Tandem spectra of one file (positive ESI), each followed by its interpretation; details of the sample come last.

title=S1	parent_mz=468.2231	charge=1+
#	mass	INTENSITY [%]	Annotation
1	79.055	5	C6H7+
2	91.055	13	C7H7+
3	103.055	5	C8H7+
4	105.070	35	C8H9+
5	115.055	8	C9H7+
6	119.050	13	C8H7O+
7	133.065	36	C9H9O+
8	149.060	5	C9H9O2+
9	151.075	16	C9H11O2+
10	161.060	68	C10H9O2+
11	167.071	21	C9H11O3+
12	177.055	5	C10H9O3+
13	179.070	32	C10H11O3+
14	182.094	6
15	193.086	100	C11H13O3+
16	197.081	22	C10H13O4+
17	209.081	9	C11H13O4+
18	210.089	12	C11H14O4+•
Likely formula C23H30O9 ([M+NH4]+, ion C23H34NO9+). Estimated probability 0.92. Collision energy 27.5.
Structure candidates for C23H30O9 [M+NH4]+, most likely first: COc1cc(C(OC)C(CO)Oc2c(OC)cc(C=CCO)cc2OC)cc(OC)c1O (in silico): 5%; COc1cc(CC(O)C(CO)Oc2c(OC)cc(C=CCO)cc2OC)cc(OC)c1O: 4%; COCC=Cc1cc(OC)c(OC(CO)C(O)c2cc(OC)c(O)c(OC)c2)c(OC)c1 (in silico): 4%; something else: 87%

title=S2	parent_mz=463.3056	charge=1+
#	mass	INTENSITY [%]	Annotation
1	55.055	21	C4H7+
2	67.055	83	C5H7+
3	69.071	23	C5H9+
4	79.055	53	C6H7+
5	81.071	100	C6H9+
6	83.086	17	C6H11+
7	91.055	34	C7H7+
8	93.070	71	C7H9+
9	95.086	24	C7H11+
10	97.065	16	C6H9O+
11	107.086	43	C8H11+
12	121.102	17	C9H13+
13	133.101	18	C10H13+
14	135.117	15	C10H15+
15	149.133	41	C11H17+
16	159.117	17	C12H15+
17	195.138	21	C12H19O2+
18	463.306	69	C27H43O6+ (precursor)
Ion formula C27H43O6+; adduct and structure open. Estimated probability 0.95. Collision energy 27.5.

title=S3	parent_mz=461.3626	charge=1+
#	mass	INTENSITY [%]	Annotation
1	55.055	36	C4H7+
2	57.071	67	C4H9+
3	69.071	66	C5H9+
4	71.086	51	C5H11+
5	81.071	94	C6H9+
6	83.086	46	C6H11+
7	85.102	26	C6H13+
8	95.086	75	C7H11+
9	97.102	32	C7H13+
10	109.102	37	C8H13+
11	137.060	100	C8H9O2+
12	151.075	29	C9H11O2+
13	159.117	39	C12H15+
14	173.096	80	C12H13O+
15	187.112	64	C13H15O+
16	205.122	29	C13H17O2+
17	383.330	72	C27H43O+ (C2H6O3 lost)
18	401.343	45	C27H45O2+ (C2H4O2 lost)
Ion formula C29H49O4+; adduct and structure open. Estimated probability 0.92. Collision energy 27.5.

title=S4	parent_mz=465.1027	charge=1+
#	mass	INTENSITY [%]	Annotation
1	85.029	9	C4H5O2+
2	137.023	5	C7H5O3+
3	153.018	6	C7H5O4+
4	229.049	5	C13H9O4+
5	303.050	100	C15H11O7+ (C6H10O5 lost)
Neutral formula C21H20O12 ([M+H]+); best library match Hyperoside, SMILES O=c1c(OC2OC(CO)C(O)C(O)C2O)c(-c2ccc(O)c(O)c2)oc2cc(O)cc(O)c12. The isomer Isoquercitroside (O=c1c(OC2OC(C(O)CO)C(O)C2O)c(-c2ccc(O)c(O)c2)oc2cc(O)cc(O)c12) fits about as well. Collision energy 27.5.

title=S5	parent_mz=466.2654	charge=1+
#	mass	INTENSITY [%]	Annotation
1	67.055	25	C5H7+
2	69.034	12	C4H5O+
3	79.055	16	C6H7+
4	81.071	43	C6H9+
5	85.029	12	C4H5O2+
6	87.045	10	C4H7O2+
7	91.055	10	C7H7+
8	93.071	22	C7H9+
9	95.086	12	C7H11+
10	97.029	11	C5H5O2+
11	107.086	14	C8H11+
12	115.039	14	C5H7O3+
13	123.045	11	C7H7O2+
14	133.050	14	C5H9O4+
15	149.133	15	C11H17+
16	151.039	10	C8H7O3+
17	219.102	10	C13H15O3+
18	269.175	100	C15H25O4+ (C6H15NO6 lost)
Likely formula C21H36O10 ([M+NH4]+, ion C21H40NO10+). Estimated probability 0.95. Collision energy 27.5.

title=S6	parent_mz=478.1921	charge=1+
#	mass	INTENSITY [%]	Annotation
1	57.034	5	C3H5O+
2	61.029	9	C2H5O2+
3	69.034	14	C4H5O+
4	73.029	5	C3H5O2+
5	81.034	5	C5H5O+
6	85.029	100	C4H5O2+
7	91.039	5	C3H7O3+
8	95.013	24	C5H3O2+
9	97.029	28	C5H5O2+
10	105.070	5	C8H9+
11	109.029	7	C6H5O2+
12	127.039	31	C6H7O3+
13	141.018	77	C6H5O4+
14	145.050	65	C6H9O4+
15	154.050	6	C7H8NO3+
16	159.029	16	C6H7O5+
17	163.060	33	C6H11O5+
18	321.082	5	C12H17O10+ (C8H15NO2 lost)
Likely formula C20H28O12 ([M+NH4]+, ion C20H32NO12+). Estimated probability 0.99. Collision energy 27.5.

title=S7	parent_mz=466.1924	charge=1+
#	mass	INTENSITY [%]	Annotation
1	57.034	11	C3H5O+
2	71.050	78	C4H7O+
3	75.045	5	C3H7O2+
4	83.050	5	C5H7O+
5	85.029	100	C4H5O2+
6	105.034	5	C7H5O+
7	109.029	11	C6H5O2+
8	111.044	7	C6H7O2+
9	129.055	46	C6H9O3+
10	141.055	8	C7H9O3+
11	147.065	19	C6H11O4+
12	153.018	5	C7H5O4+
13	154.050	9	C7H8NO3+
14	164.092	6	C6H14NO4+
15	177.055	5	C10H9O3+
16	207.066	4	C11H11O4+
Likely formula C19H28O12 ([M+NH4]+, ion C19H32NO12+). Estimated probability 0.98. Collision energy 27.5.

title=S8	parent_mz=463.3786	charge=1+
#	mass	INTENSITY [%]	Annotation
1	55.055	15	C4H7+
2	57.071	28	C4H9+
3	69.071	24	C5H9+
4	71.086	25	C5H11+
5	81.071	19	C6H9+
6	83.086	15	C6H11+
7	85.102	12	C6H13+
8	95.086	15	C7H11+
9	109.065	13	C7H9O+
10	125.060	14	C7H9O2+
11	127.076	43	C7H11O2+
12	139.076	100	C8H11O2+
13	177.091	19	C11H13O2+
14	319.300	11	C22H39O+ (C7H12O3 lost)
15	347.332	21	C24H43O+ (C5H8O3 lost)
16	417.373	16	C28H49O2+ (CH2O2 lost)
17	445.368	37	C29H49O3+ (H2O lost)
18	463.379	28	C29H51O4+ (precursor)
Ion formula C29H51O4+; adduct and structure open. Estimated probability 0.98. Collision energy 27.5.

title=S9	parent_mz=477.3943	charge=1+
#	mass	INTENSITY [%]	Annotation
1	55.055	12	C4H7+
2	57.071	27	C4H9+
3	69.071	22	C5H9+
4	71.086	23	C5H11+
5	81.071	21	C6H9+
6	83.086	14	C6H11+
7	85.102	15	C6H13+
8	95.086	18	C7H11+
9	109.065	12	C7H9O+
10	123.081	12	C8H11O+
11	125.060	16	C7H9O2+
12	127.076	38	C7H11O2+
13	139.076	100	C8H11O2+
14	177.091	11	C11H13O2+
15	347.331	14	C24H43O+ (C6H10O3 lost)
16	417.372	15	C28H49O2+ (C2H4O2 lost)
17	445.368	30	C29H49O3+ (CH4O lost)
18	477.395	49	C30H53O4+ (precursor)
Ion formula C30H53O4+; adduct and structure open. Estimated probability 0.98. Collision energy 27.5.

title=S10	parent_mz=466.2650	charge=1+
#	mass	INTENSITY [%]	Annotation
1	57.034	9	C3H5O+
2	67.055	25	C5H7+
3	69.071	10	C5H9+
4	79.055	15	C6H7+
5	81.071	31	C6H9+
6	83.086	6	C6H11+
7	91.055	9	C7H7+
8	93.070	18	C7H9+
9	95.086	11	C7H11+
10	107.086	9	C8H11+
11	121.101	7	C9H13+
12	149.133	9	C11H17+
13	159.117	8	C12H15+
14	193.086	13	C11H13O3+
15	194.090	6
16	195.138	6	C12H19O2+
17	212.093	15	C10H14NO4+
18	269.175	100	C15H25O4+ (C6H15NO6 lost)
Likely formula C21H36O10 ([M+NH4]+, ion C21H40NO10+). Estimated probability 0.96. Collision energy 27.5.

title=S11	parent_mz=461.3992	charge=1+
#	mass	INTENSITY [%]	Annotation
1	55.055	29	C4H7+
2	57.071	53	C4H9+
3	69.071	33	C5H9+
4	71.086	31	C5H11+
5	81.071	22	C6H9+
6	83.086	31	C6H11+
7	85.102	18	C6H13+
8	95.086	23	C7H11+
9	107.086	26	C8H11+
10	109.102	24	C8H13+
11	121.102	22	C9H13+
12	131.086	73	C10H11+
13	137.096	41	C9H13O+
14	149.096	47	C10H13O+
15	165.091	27	C10H13O2+
16	177.091	100	C11H13O2+
17	191.143	19	C13H19O+
18	429.373	71	C29H49O2+ (CH4O lost)
Ion formula C30H53O3+; adduct and structure open. Estimated probability 0.92. Collision energy 27.5.
Structure candidates for C30H52O3 [M+H]+, most likely first: COC12OC(C)(CCCC(C)CCCC(C)CCCC(C)C)CCC1=C(C)C(=O)C(C)=C2C: 11%; COC1Cc2c(C)c(O)c(C)c(C)c2OC1(C)CCCC(C)CCCC(C)CCCC(C)C: 7%; COCc1c(C)c(C)c(O)c2c1OC(C)(CCCC(C)CCCC(C)CCCC(C)C)CC2: 4%; COCc1c(C)c2c(c(C)c1O)CCC(C)(CCCC(C)CCCC(C)CCCC(C)C)O2: 3%; C=C1C(C)=C(C)C2(C(C)=O)OC(C)(CCCC(C)CCCC(C)CCCC(C)C)CCC12O: 3%; something else: 72%

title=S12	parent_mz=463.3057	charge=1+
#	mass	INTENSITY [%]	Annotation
1	55.055	26	C4H7+
2	67.055	92	C5H7+
3	69.071	29	C5H9+
4	79.055	67	C6H7+
5	81.071	100	C6H9+
6	91.055	59	C7H7+
7	93.071	84	C7H9+
8	95.086	38	C7H11+
9	105.070	42	C8H9+
10	107.086	41	C8H11+
11	117.070	23	C9H9+
12	119.086	23	C9H11+
13	121.102	23	C9H13+
14	131.086	36	C10H11+
15	149.133	29	C11H17+
16	371.258	25	C24H35O3+ (C3H8O3 lost)
17	445.295	47	C27H41O5+ (H2O lost)
18	463.307	66	C27H43O6+ (precursor)
Ion formula C27H43O6+; adduct and structure open. Estimated probability 0.95. Collision energy 27.5.

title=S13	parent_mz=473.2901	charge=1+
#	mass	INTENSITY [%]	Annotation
1	55.055	20	C4H7+
2	67.055	47	C5H7+
3	79.055	72	C6H7+
4	81.034	100	C5H5O+
5	81.071	39	C6H9+
6	83.086	21	C6H11+
7	91.055	60	C7H7+
8	93.070	49	C7H9+
9	95.050	38	C6H7O+
10	95.086	19	C7H11+
11	105.070	44	C8H9+
12	119.086	28	C9H11+
13	129.070	22	C10H9+
14	147.117	33	C11H15+
15	171.117	19	C13H15+
16	193.123	27	C12H17O2+
17	207.138	22	C13H19O2+
18	473.290	69	C28H41O6+ (precursor)
Ion formula C28H41O6+; adduct and structure open. Estimated probability 0.98. Collision energy 27.5.

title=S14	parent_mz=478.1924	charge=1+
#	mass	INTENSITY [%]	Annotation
1	57.034	6	C3H5O+
2	61.029	7	C2H5O2+
3	69.034	14	C4H5O+
4	73.029	6	C3H5O2+
5	81.034	6	C5H5O+
6	85.029	100	C4H5O2+
7	91.040	5	C3H7O3+
8	95.013	22	C5H3O2+
9	97.029	28	C5H5O2+
10	103.039	4	C4H7O3+
11	105.070	5	C8H9+
12	109.029	6	C6H5O2+
13	113.024	4	C5H5O3+
14	127.039	28	C6H7O3+
15	141.018	73	C6H5O4+
16	145.050	60	C6H9O4+
17	159.029	16	C6H7O5+
18	163.060	31	C6H11O5+
Likely formula C20H28O12 ([M+NH4]+, ion C20H32NO12+). Estimated probability 0.99. Collision energy 27.5.

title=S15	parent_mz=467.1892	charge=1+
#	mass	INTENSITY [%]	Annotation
1	79.019	4	C5H3O+
2	127.039	3	C6H7O3+
3	143.034	3	C6H7O4+
4	153.018	57	C7H5O4+
5	287.125	9	C15H20NaO4+ (C6H12O6 lost)
6	305.136	71	C15H22NaO5+ (C6H10O5 lost)
7	467.189	100	C21H32NaO10+ (precursor)
Likely formula C21H32O10 ([M+Na]+, ion C21H32NaO10+). Estimated probability 0.98. Collision energy 27.5.

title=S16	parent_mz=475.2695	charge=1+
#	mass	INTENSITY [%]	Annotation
1	67.055	51	C5H7+
2	79.055	57	C6H7+
3	81.034	97	C5H5O+
4	81.071	35	C6H9+
5	91.055	35	C7H7+
6	93.071	47	C7H9+
7	95.050	34	C6H7O+
8	95.086	35	C7H11+
9	105.070	28	C8H9+
10	107.050	33	C7H7O+
11	107.086	34	C8H11+
12	135.117	33	C10H15+
13	145.101	27	C11H13+
14	163.112	54	C11H15O+
15	193.123	28	C12H17O2+
16	227.128	93	C12H19O4+
17	247.133	28	C15H19O3+
18	475.270	100	C27H39O7+ (precursor)
Ion formula C27H39O7+; adduct and structure open. Estimated probability 0.98. Collision energy 27.5.

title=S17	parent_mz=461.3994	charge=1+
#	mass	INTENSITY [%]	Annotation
1	55.055	14	C4H7+
2	57.071	41	C4H9+
3	69.071	23	C5H9+
4	71.086	35	C5H11+
5	85.102	18	C6H13+
6	89.060	100
7	95.086	16	C7H11+
8	107.086	13	C8H11+
9	121.102	12	C9H13+
10	131.086	36	C10H11+
11	133.086	34
12	137.096	23	C9H13O+
13	149.096	28	C10H13O+
14	165.091	15	C10H13O2+
15	177.091	46	C11H13O2+
16	191.144	12	C13H19O+
17	195.123	37
18	429.373	30	C29H49O2+ (CH4O lost)
Ion formula C30H53O3+; adduct and structure open. Estimated probability 0.92. Collision energy 27.5.
Structure candidates for C30H52O3 [M+H]+, most likely first: COC12OC(C)(CCCC(C)CCCC(C)CCCC(C)C)CCC1=C(C)C(=O)C(C)=C2C: 11%; COC1Cc2c(C)c(O)c(C)c(C)c2OC1(C)CCCC(C)CCCC(C)CCCC(C)C: 7%; COCc1c(C)c(C)c(O)c2c1OC(C)(CCCC(C)CCCC(C)CCCC(C)C)CC2: 4%; COCc1c(C)c2c(c(C)c1O)CCC(C)(CCCC(C)CCCC(C)CCCC(C)C)O2: 3%; C=C1C(C)=C(C)C2(C(C)=O)OC(C)(CCCC(C)CCCC(C)CCCC(C)C)CCC12O: 3%; something else: 72%

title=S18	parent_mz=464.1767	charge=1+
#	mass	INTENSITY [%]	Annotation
1	57.034	6	C3H5O+
2	61.029	7	C2H5O2+
3	69.034	17	C4H5O+
4	73.029	6	C3H5O2+
5	81.034	7	C5H5O+
6	85.029	100	C4H5O2+
7	91.055	68	C7H7+
8	95.013	26	C5H3O2+
9	97.029	35	C5H5O2+
10	109.029	6	C6H5O2+
11	113.024	5	C5H5O3+
12	127.039	29	C6H7O3+
13	141.018	77	C6H5O4+
14	145.050	61	C6H9O4+
15	159.029	16	C6H7O5+
16	163.060	30	C6H11O5+
17	321.082	4	C12H17O10+ (C7H13NO2 lost)
Likely formula C19H26O12 ([M+NH4]+, ion C19H30NO12+). Estimated probability 0.98. Collision energy 27.5.

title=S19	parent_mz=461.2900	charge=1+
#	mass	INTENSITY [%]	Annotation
1	55.055	48	C4H7+
2	67.055	90	C5H7+
3	79.055	71	C6H7+
4	81.071	85	C6H9+
5	91.055	100	C7H7+
6	93.070	70	C7H9+
7	95.086	45	C7H11+
8	105.070	73	C8H9+
9	117.070	56	C9H9+
10	119.086	35	C9H11+
11	129.070	58	C10H9+
12	131.086	75	C10H11+
13	143.086	52	C11H11+
14	145.101	36	C11H13+
15	351.232	50	C24H31O2+ (C3H10O4 lost)
16	369.243	48	C24H33O3+ (C3H8O3 lost)
17	443.280	64	C27H39O5+ (H2O lost)
18	461.290	81	C27H41O6+ (precursor)
Ion formula C27H41O6+; adduct and structure open. Estimated probability 0.99. Collision energy 27.5.

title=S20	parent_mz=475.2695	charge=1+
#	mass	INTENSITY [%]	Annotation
1	67.055	27	C5H7+
2	79.055	38	C6H7+
3	81.034	87	C5H5O+
4	81.071	23	C6H9+
5	83.086	22	C6H11+
6	91.055	27	C7H7+
7	93.071	43	C7H9+
8	95.050	26	C6H7O+
9	95.086	35	C7H11+
10	105.070	20	C8H9+
11	107.086	30	C8H11+
12	119.086	19	C9H11+
13	135.117	44	C10H15+
14	145.101	29	C11H13+
15	163.112	62	C11H15O+
16	193.122	24	C12H17O2+
17	227.128	100	C12H19O4+
18	475.270	60	C27H39O7+ (precursor)
Ion formula C27H39O7+; adduct and structure open. Estimated probability 0.98. Collision energy 27.5.

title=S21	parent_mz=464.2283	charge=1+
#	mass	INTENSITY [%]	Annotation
1	79.055	4	C6H7+
2	91.055	4	C7H7+
3	103.055	7	C8H7+
4	105.070	13	C8H9+
5	118.042	15	C8H6O+•
6	121.065	5	C8H9O+
7	124.052	6
8	133.065	21	C9H9O+
9	149.060	6	C9H9O2+
10	150.068	8
11	161.060	4	C10H9O2+
12	165.091	13	C10H13O2+
13	177.055	5
14	193.086	100	C11H13O3+
15	209.081	21
Level 3: related to the [M+CH3CN+H]+ ion of Fragransin B2, COc1cc(C2OC(c3cc(OC)c(O)c(OC)c3)C(C)C2C)cc(OC)c1O, with +H2O (+18.0106 Da). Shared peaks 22, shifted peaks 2. Ion formula C24H34NO8+. Treat the relationship as a lead only. Collision energy 27.5.

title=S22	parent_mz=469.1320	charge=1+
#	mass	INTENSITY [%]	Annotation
1	69.034	4	C4H5O+
2	85.029	3	C4H5O2+
3	91.055	2	C7H7+
4	105.070	3	C8H9+
5	123.044	2	C7H7O2+
6	133.065	3	C9H9O+
7	161.060	5	C10H9O2+
8	162.063	3
9	175.037	2	C8H8NaO3+
10	179.071	2	C10H11O3+
11	185.042	2	C6H10NaO5+
12	193.085	5	C11H13O3+
13	194.091	3
14	305.064	3	C13H14NaO7+ (C6H12O5 lost)
15	317.084	29	C11H18NaO9+ (C8H8O3 lost)
16	437.105	4	C18H22NaO11+ (CH4O lost)
17	451.327	2
18	469.132	100	C19H26NaO12+ (precursor)
Likely formula C19H26O12 ([M+Na]+, ion C19H26NaO12+). Estimated probability 0.97. Collision energy 27.5.
Structure candidates for C19H26O12 [M+Na]+, most likely first: COC(=O)c1ccccc1OC1OC(CO)C(O)C(O)C1OC1OCC(O)(CO)C1O (in silico): 9%; COC(=O)c1ccccc1OC1OC(COC2OCC(O)(CO)C2O)C(O)C(O)C1O: 8%; COC(=O)c1ccccc1OC1OC(C(O)C2(O)COCC(O)C2O)C(O)C(O)C1O: 4%; Gaultherin, COC(=O)c1ccccc1OC1OC(COC2OCC(O)C(O)C2O)C(O)C(O)C1O: 4%; COC(=O)c1ccc(OC2OC(CO)C(O)C(O)C2OC2OCC(O)(CO)C2O)cc1: 3%; something else: 72%

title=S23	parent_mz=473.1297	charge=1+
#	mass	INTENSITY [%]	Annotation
1	179.034	100	C9H7O4+
Ion formula C20H25O13+; adduct and structure open. Class: Coumarins and derivatives. Estimated probability 1.00. Collision energy 27.5.

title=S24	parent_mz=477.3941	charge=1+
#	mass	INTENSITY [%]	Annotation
1	55.055	14	C4H7+
2	57.071	32	C4H9+
3	69.071	22	C5H9+
4	71.086	25	C5H11+
5	81.071	21	C6H9+
6	83.086	13	C6H11+
7	85.102	14	C6H13+
8	95.086	17	C7H11+
9	109.065	12	C7H9O+
10	123.081	12	C8H11O+
11	125.060	16	C7H9O2+
12	127.076	33	C7H11O2+
13	139.075	100	C8H11O2+
14	177.091	11	C11H13O2+
15	347.331	19	C24H43O+ (C6H10O3 lost)
16	417.373	18	C28H49O2+ (C2H4O2 lost)
17	445.368	29	C29H49O3+ (CH4O lost)
18	477.395	49	C30H53O4+ (precursor)
Ion formula C30H53O4+; adduct and structure open. Estimated probability 0.98. Collision energy 27.5.

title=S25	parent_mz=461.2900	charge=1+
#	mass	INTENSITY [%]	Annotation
1	55.055	28	C4H7+
2	67.055	67	C5H7+
3	69.071	21	C5H9+
4	79.055	55	C6H7+
5	81.034	68	C5H5O+
6	81.071	66	C6H9+
7	83.086	23	C6H11+
8	91.055	49	C7H7+
9	93.071	57	C7H9+
10	95.050	36	C6H7O+
11	95.086	23	C7H11+
12	105.070	35	C8H9+
13	107.086	28	C8H11+
14	119.086	21	C9H11+
15	131.086	25	C10H11+
16	369.242	31	C24H33O3+ (C3H8O3 lost)
17	443.280	30	C27H39O5+ (H2O lost)
18	461.290	100	C27H41O6+ (precursor)
Ion formula C27H41O6+; adduct and structure open. Estimated probability 0.97. Collision energy 27.5.

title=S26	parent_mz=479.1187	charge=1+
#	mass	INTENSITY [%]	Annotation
1	71.050	5	C4H7O+
2	85.029	14	C4H5O2+
3	97.029	4	C5H5O2+
4	153.018	9	C7H5O4+
5	200.128	5
6	302.042	14	C15H10O7+•
7	317.066	100	C16H13O7+ (C6H10O5 lost)
C22H22O12, seen as [M+H]+. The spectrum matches Isorhamnetin-3-O-glucoside, OCC1OC(Oc2c(-c3ccc(O)c(OC)c3)oc3cc(O)cc(O)c3c2=O)C(O)C(O)C1O (MSI level 2). No standard was run, so an isomer is possible. Collision energy 27.5.

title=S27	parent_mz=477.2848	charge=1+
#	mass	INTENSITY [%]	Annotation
1	55.055	62	C4H7+
2	67.055	77	C5H7+
3	79.055	79	C6H7+
4	81.034	53	C5H5O+
5	81.071	76	C6H9+
6	83.086	38	C6H11+
7	91.055	50	C7H7+
8	93.071	52	C7H9+
9	97.102	44	C7H13+
10	105.070	39	C8H9+
11	107.050	36	C7H7O+
12	107.086	35	C8H11+
13	121.065	38	C8H9O+
14	125.096	37	C8H13O+
15	367.227	45	C24H31O3+ (C3H10O4 lost)
16	385.238	87	C24H33O4+ (C3H8O3 lost)
17	459.274	100	C27H39O6+ (H2O lost)
18	477.285	79	C27H41O7+ (precursor)
Ion formula C27H41O7+; adduct and structure open. Estimated probability 0.95. Collision energy 27.5.

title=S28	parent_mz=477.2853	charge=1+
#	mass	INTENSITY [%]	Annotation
1	55.055	61	C4H7+
2	67.055	57	C5H7+
3	79.055	65	C6H7+
4	81.071	45	C6H9+
5	83.086	32	C6H11+
6	91.055	36	C7H7+
7	93.071	32	C7H9+
8	97.102	62	C7H13+
9	105.070	29	C8H9+
10	107.050	40	C7H7O+
11	107.086	34	C8H11+
12	121.065	34	C8H9O+
13	125.096	40	C8H13O+
14	367.227	61	C24H31O3+ (C3H10O4 lost)
15	385.237	100	C24H33O4+ (C3H8O3 lost)
16	403.248	27	C24H35O5+ (C3H6O2 lost)
17	459.274	66	C27H39O6+ (H2O lost)
18	477.285	43	C27H41O7+ (precursor)
Ion formula C27H41O7+; adduct and structure open. Estimated probability 0.95. Collision energy 27.5.

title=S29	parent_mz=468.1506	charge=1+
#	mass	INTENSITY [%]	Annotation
1	92.050	6
2	136.039	5
3	153.019	5	C7H5O4+
4	154.050	100	C7H8NO3+
5	280.082	22	C13H14NO6+ (C8H12O5 lost)
6	298.092	5	C13H16NO7+ (C8H10O4 lost)
Precursor ion composition C21H26NO11+; no structure assigned. Collision energy 27.5.

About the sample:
Study organism: Saraca dives
MS platform: Q Exactive
Study: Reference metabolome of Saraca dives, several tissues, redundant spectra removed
